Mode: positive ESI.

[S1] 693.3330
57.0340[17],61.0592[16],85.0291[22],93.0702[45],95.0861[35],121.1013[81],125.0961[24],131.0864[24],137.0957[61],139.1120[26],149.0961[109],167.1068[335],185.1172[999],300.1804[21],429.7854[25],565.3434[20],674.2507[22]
Main product ions: 185.1172 C10H17O3+, 167.1068 C10H15O2+, 149.0961 C10H13O+, 137.0957 C9H13O+, 121.1013 C9H13+, 93.0702 C7H9+. Composition C32H53O16+; not identified further. Retention time: 3.6 min.

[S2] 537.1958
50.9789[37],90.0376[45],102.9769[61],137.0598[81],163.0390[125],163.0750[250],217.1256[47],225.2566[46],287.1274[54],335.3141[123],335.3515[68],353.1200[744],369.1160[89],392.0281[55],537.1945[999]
Unknown. Retention time: 3.7 min.

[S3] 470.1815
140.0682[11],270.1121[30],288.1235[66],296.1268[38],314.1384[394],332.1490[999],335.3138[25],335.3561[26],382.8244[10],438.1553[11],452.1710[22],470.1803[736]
Fragment formulas: 332.1490 C18H22NO5+, 314.1384 C18H20NO4+, 288.1235 C16H18NO4+. Best ion formula, uncertain: C25H28NO8+. Retention time: 3.7 min.

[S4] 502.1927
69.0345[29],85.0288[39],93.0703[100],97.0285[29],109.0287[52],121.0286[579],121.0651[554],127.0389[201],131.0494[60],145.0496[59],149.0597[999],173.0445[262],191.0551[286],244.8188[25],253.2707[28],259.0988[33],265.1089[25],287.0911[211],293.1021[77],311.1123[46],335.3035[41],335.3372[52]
Assigned ions: 149.0597 C9H9O2+, 121.0286 C7H5O2+. Ion C22H32NO12+, likely [M+NH4]+ of C22H28O12; structure open. Retention time: 3.8 min.
Structure candidates for C22H28O12 [M+NH4]+, most likely first: O=C(OC1CC(O)(CO)C2C(OC3OC(CO)C(O)C(O)C3O)OC=CC12)c1ccc(O)cc1 0.07; 3,4-Dihydrocatalposide, O=C(OC1C2CCOC(OC3OC(CO)C(O)C(O)C3O)C2C2(CO)OC12)c1ccc(O)cc1 0.04; not listed 0.89

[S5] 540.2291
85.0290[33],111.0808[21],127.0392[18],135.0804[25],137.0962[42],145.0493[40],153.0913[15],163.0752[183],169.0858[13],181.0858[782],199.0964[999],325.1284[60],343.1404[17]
Composition C22H38NO14+; not identified further. Likely class: Prenol lipids. Retention time: 3.8 min.

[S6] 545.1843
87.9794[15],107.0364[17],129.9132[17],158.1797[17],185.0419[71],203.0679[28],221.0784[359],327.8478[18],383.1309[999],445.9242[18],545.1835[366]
Assigned ions: 383.1309 C16H24NaO9+, 221.0784 C10H14NaO4+, 185.0419 C6H10NaO5+. Ion C22H34NaO14+, likely [M+Na]+ of C22H34O14; structure open. Retention time: 3.8 min.
Structure candidates for C22H34O14 [M+Na]+, most likely first: CC1CCC2C(C(=O)OC3OC(CO)C(O)C(O)C3O)=COC(OC3OC(CO)C(O)C(O)C3O)C12 0.10; not listed 0.90

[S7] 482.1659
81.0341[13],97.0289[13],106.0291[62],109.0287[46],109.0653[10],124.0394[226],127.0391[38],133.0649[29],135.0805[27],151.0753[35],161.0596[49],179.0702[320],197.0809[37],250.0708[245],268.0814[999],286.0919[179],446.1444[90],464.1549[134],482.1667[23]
Main product ions: 268.0814 C12H14NO6+, 179.0702 C10H11O3+. Composition C22H28NO11+; not identified further. Likely class: Prenol lipids. Retention time: 3.9 min.

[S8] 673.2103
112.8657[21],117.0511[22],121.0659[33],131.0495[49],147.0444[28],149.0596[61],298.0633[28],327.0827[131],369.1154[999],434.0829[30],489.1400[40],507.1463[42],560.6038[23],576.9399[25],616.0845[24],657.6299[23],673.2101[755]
Assigned ions: 369.1154 C15H22NaO9+, 327.0827 C16H16NaO6+, 149.0596 C9H9O2+. Ion C31H38NaO15+, likely [M+Na]+ of C31H38O15; structure open. Likely class: Prenol lipids. Retention time: 3.9 min.

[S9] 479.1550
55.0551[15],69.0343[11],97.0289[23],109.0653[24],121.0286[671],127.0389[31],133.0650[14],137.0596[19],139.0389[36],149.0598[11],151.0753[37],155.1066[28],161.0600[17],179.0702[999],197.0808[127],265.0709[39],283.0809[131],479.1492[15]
Assigned ions: 283.0809 C13H15O7+, 197.0808 C10H13O4+, 179.0702 C10H11O3+, 121.0286 C7H5O2+. Composition C23H27O11+; not identified further. Likely class: Prenol lipids. Retention time: 3.9 min.

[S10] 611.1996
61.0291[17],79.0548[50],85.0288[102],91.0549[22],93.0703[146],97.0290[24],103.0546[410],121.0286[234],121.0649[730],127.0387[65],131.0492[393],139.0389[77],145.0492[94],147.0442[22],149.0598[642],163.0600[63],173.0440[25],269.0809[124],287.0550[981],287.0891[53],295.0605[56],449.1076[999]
Assigned ions: 449.1076 C21H21O11+, 287.0550 C15H11O6+, 149.0598 C9H9O2+, 131.0492 C9H7O+, 121.0649 C8H9O+, 103.0546 C8H7+. Composition C28H35O15+; not identified further. Retention time: 4.1 min.

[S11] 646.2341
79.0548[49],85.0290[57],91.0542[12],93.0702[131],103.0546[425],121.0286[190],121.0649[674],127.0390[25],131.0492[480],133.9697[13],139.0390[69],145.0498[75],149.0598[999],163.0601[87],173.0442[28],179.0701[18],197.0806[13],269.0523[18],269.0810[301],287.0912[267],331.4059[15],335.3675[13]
Peaks explained: 149.0598 C9H9O2+, 121.0649 C8H9O+. Ion C28H40NO16+, likely [M+NH4]+ of C28H36O16; structure open. Retention time: 4.2 min.
Structure candidates for C28H36O16 [M+NH4]+, most likely first: O=C(OCC1=CC(OC2OC(CO)C(O)C(O)C2O)C2C=COC(OC3OC(CO)C(O)C(O)C3O)C12)c1ccc(O)cc1 (in silico) 0.07; O=C(OCC1=CC(O)C2C=COC(OC3OC(COC4OC(CO)C(O)C(O)C4O)C(O)C(O)C3O)C12)c1ccc(O)cc1 (in silico) 0.03; not listed 0.90

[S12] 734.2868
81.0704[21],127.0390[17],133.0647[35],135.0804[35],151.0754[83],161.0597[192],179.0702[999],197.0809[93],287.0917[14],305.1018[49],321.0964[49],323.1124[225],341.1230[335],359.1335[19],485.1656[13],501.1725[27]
Ion C32H48NO18+, likely [M+NH4]+ of C32H44O18; structure open. Retention time: 4.3 min.

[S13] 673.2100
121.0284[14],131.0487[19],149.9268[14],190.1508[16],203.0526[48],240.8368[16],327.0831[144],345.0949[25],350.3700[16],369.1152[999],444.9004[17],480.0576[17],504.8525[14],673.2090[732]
Assigned ions: 369.1152 C15H22NaO9+, 327.0831 C16H16NaO6+. Ion C31H38NaO15+, likely [M+Na]+ of C31H38O15; structure open. Likely class: Prenol lipids. Retention time: 4.3 min.

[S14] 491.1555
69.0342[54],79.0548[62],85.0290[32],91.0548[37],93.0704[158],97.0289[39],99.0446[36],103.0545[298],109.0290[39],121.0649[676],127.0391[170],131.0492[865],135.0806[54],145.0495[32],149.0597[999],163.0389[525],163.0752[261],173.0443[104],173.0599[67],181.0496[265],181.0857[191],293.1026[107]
Fragment formulas: 149.0597 C9H9O2+, 131.0492 C9H7O+. Composition C24H27O11+; not identified further. Retention time: 4.3 min.
Structure candidates, most likely first: O=C(O)C=Cc1ccc(OC2OC(COCC=Cc3ccc(O)c(O)c3)C(O)C(O)C2O)c(O)c1 as [M+H]+ 0.07; O=C(C=Cc1ccc(O)c(O)c1)OCC1=CC(O)C2C=COC(OC3OC(CO)C(O)C(O)C3O)C12 as [M+H-H2O]+ 0.06; not listed 0.87

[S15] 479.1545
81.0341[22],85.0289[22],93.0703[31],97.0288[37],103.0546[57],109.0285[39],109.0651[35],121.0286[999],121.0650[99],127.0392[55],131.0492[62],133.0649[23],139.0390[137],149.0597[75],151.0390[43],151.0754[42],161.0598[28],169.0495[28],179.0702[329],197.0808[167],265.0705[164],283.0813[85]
Main product ions: 265.0705 C13H13O6+, 197.0808 C10H13O4+, 179.0702 C10H11O3+, 139.0390 C7H7O3+, 121.0650 C8H9O+, 121.0286 C7H5O2+. Composition C23H27O11+; not identified further. Likely class: Prenol lipids. Retention time: 4.3 min.

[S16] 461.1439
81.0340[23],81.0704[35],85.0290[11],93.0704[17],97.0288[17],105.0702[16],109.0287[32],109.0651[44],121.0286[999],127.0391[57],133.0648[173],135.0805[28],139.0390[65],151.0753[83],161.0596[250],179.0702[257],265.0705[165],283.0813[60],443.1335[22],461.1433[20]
Main product ions: 179.0702 C10H11O3+, 161.0596 C10H9O2+, 133.0648 C9H9O+, 121.0286 C7H5O2+. Composition C23H25O10+; not identified further. Retention time: 4.4 min.

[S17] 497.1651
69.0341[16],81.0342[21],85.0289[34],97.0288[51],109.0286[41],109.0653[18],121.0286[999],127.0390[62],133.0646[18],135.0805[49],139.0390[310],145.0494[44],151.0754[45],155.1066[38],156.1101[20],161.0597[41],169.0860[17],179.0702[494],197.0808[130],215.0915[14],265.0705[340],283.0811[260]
Main product ions: 265.0705 C13H13O6+, 179.0702 C10H11O3+, 121.0286 C7H5O2+. Composition C23H29O12+; not identified further. Likely class: Prenol lipids. Retention time: 4.4 min.

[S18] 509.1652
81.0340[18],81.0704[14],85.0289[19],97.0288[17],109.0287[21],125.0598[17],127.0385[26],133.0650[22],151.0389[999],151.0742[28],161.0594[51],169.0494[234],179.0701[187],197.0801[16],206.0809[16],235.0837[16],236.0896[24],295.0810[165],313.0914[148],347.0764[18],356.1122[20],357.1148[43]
Composition C24H29O12+; not identified further. Retention time: 4.4 min.

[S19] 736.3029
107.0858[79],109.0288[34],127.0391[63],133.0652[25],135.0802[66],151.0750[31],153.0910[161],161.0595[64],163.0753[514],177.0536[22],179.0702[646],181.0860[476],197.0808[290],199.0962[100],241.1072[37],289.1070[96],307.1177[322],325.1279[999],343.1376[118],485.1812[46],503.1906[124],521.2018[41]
Ion C32H50NO18+, likely [M+NH4]+ of C32H46O18; structure open. Retention time: 4.4 min.

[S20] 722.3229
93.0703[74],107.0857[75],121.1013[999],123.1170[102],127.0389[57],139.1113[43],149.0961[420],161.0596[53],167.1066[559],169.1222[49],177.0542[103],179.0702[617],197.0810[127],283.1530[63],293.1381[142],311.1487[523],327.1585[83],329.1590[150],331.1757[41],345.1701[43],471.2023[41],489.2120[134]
Peaks explained: 329.1590 C16H25O7+, 311.1487 C16H23O6+, 179.0702 C10H11O3+, 167.1066 C10H15O2+, 149.0961 C10H13O+, 121.1013 C9H13+. Ion C32H52NO17+, likely [M+NH4]+ of C32H48O17; structure open. Retention time: 4.5 min.

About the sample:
Organism: Vitex agnus-castus
Acquired on: Orbitrap Fusion
Sample: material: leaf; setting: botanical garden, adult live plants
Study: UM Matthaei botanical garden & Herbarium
Keywords: Plant peptides
MassIVE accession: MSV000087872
